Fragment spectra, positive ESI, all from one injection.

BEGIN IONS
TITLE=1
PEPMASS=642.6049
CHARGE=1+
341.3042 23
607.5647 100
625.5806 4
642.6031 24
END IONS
[M+NH4]+ of DG 18:0_18:0, C39H76O5 (rule-based lipid annotation). Branching and the place of the chain on the backbone are not determined. Retention time: 8.9 min.
Peak assignments: 642.6031 precursor; 607.5647 C39H75O4+ loss of H2O + NH3; 341.3042 C21H41O3+

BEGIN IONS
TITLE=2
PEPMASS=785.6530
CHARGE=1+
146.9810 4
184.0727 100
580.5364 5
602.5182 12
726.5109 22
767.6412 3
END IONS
Lipid SM 40:2;O2 (C45H89N2O6P, [M+H]+); chains and positions are not fixed. (p = 0.98). Retention time: 7.4 min.
Peak assignments: 184.0727 C5H15NO4P+

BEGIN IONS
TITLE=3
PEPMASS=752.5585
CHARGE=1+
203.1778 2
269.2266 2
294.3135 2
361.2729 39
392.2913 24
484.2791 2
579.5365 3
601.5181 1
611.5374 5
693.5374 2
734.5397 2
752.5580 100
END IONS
Lipid PE O-38:5 (C43H78NO7P, [M+H]+); chains and positions are not fixed. (p = 0.98). Retention time: 7.3 min.
Peak assignments: 752.5580 precursor; 611.5374 C41H71O3+ loss of C2H8NO4P; 484.2791 C25H43NO6P+; 361.2729 C23H37O3+; 294.3135 C20H40N+; 269.2266 C20H29+; 203.1778 C15H23+

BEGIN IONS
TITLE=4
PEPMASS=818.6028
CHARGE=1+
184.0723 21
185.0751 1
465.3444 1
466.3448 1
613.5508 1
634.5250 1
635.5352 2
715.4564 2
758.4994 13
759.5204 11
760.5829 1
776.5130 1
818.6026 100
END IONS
Lipid: PC O-40:7 (C48H84NO7P, [M+H]+). Only the total of carbons and double bonds is known. Retention time: 7.3 min.
Peak assignments: 818.6026 precursor; 466.3448 C27H49NO3P+; 184.0723 C5H15NO4P+

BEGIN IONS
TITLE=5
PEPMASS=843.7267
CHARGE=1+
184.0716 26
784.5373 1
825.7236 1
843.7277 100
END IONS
Fragments are those of a sphingomyelin. Mass fits SM 44:1;O2, C49H99N2O6P, as [M+H]+. Sum composition; the individual chains are not resolved. Retention time: 8.9 min.
Peak assignments: 843.7277 precursor; 184.0716 C5H15NO4P+

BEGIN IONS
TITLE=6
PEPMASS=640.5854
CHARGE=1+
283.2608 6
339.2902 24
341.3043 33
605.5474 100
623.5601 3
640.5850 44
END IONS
Level 3: DG 18:0_18:1 | C39H74O5 | [M+NH4]+. Chain lengths come from the fragments; sn-positions and double-bond positions are open. Retention time: 8.5 min.
Peak assignments: 640.5850 precursor; 605.5474 C39H73O4+ loss of H2O + NH3; 341.3043 C21H41O3+; 339.2902 C21H39O3+; 283.2608 C18H35O2+

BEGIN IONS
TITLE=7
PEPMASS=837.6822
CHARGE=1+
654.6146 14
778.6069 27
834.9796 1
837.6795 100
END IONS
Lipid SM 42:1;O2 (C47H95N2O6P, [M+Na]+); chains and positions are not fixed. (p = 0.94). Retention time: 8.5 min.
Peak assignments: 837.6795 precursor; 778.6069 C44H86NNaO6P+ loss of C3H9N

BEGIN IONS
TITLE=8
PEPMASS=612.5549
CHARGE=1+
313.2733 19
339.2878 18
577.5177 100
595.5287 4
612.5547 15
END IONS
Ion C37H74NO5+, likely [M+NH4]+ of C37H70O5; structure open. Class: Glycerolipids. (p = 0.93). Retention time: 8.0 min.
Peak assignments: 612.5547 precursor; 577.5177 C37H69O4+ loss of H2O + NH3; 339.2878 C21H39O3+; 313.2733 C19H37O3+

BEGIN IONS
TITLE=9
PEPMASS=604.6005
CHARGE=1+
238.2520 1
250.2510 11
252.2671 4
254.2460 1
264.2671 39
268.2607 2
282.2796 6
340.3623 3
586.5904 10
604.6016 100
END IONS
ceramide; Cer 18:1;O2/22:0; C40H79NO3; [M+H-H2O]+. Retention time: 8.5 min.
Peak assignments: 604.6016 precursor; 586.5904 C40H76NO+ loss of H2O; 282.2796 C18H36NO+; 264.2671 C18H34N+; 252.2671 C17H34N+; 250.2510 C17H32N+

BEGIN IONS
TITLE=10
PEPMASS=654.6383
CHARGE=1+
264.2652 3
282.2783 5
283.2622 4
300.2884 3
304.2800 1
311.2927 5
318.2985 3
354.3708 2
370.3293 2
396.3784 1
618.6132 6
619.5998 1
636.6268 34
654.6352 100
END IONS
Lipid Cer 41:0;O3 (C41H83NO4, [M+H]+); chains and positions are not fixed. (p = 0.93). Retention time: 8.5 min.
Peak assignments: 654.6352 precursor; 636.6268 C41H82NO3+ loss of H2O; 618.6132 C41H80NO2+ loss of 2 H2O; 370.3293 C22H44NO3+; 354.3708 C23H48NO+; 318.2985 C18H40NO3+; 311.2927 C20H39O2+; 300.2884 C18H38NO2+; 283.2622 C18H35O2+; 282.2783 C18H36NO+

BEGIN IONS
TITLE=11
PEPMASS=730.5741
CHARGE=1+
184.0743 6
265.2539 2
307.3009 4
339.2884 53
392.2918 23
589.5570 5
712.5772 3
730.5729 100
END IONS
The ion is C41H81NO7P+. Class: Glycerophospholipids. (p = 1.00). Retention time: 7.8 min.
Peak assignments: 730.5729 precursor; 589.5570 C39H73O3+ loss of C2H8NO4P; 339.2884 C21H39O3+; 307.3009 C21H39O+; 184.0743 C12H10NO+

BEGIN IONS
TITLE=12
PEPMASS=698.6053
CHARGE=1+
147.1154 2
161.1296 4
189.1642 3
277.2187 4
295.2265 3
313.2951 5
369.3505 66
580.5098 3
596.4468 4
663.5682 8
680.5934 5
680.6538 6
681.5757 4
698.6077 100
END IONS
Ion C45H80NO4+, likely [M+NH4]+ of C45H76O4; structure open. Class: Steroids and steroid derivatives. (p = 0.96). Retention time: 8.5 min.
Peak assignments: 698.6077 precursor; 681.5757 C45H77O4+ loss of NH3; 680.5934 C45H78NO3+ loss of H2O; 663.5682 C45H75O3+ loss of H2O + NH3; 580.5098 C39H66NO2+ loss of C6H14O2; 369.3505 C27H45+; 295.2265 C18H31O3+; 189.1642 C14H21+

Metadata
Species: Ovis aries
Study design: Pregnant sheep were exposed to three doses of bisphenol A (BPA) during gestation, and plasma lipid profiles were compared with untreated controls. The aim is to test whether gestational BPA exposure alters circulating free fatty acids and causes dyslipidemia.
Sample: material: plasma; dose: medium; treatment: gestational BPA
Dataset: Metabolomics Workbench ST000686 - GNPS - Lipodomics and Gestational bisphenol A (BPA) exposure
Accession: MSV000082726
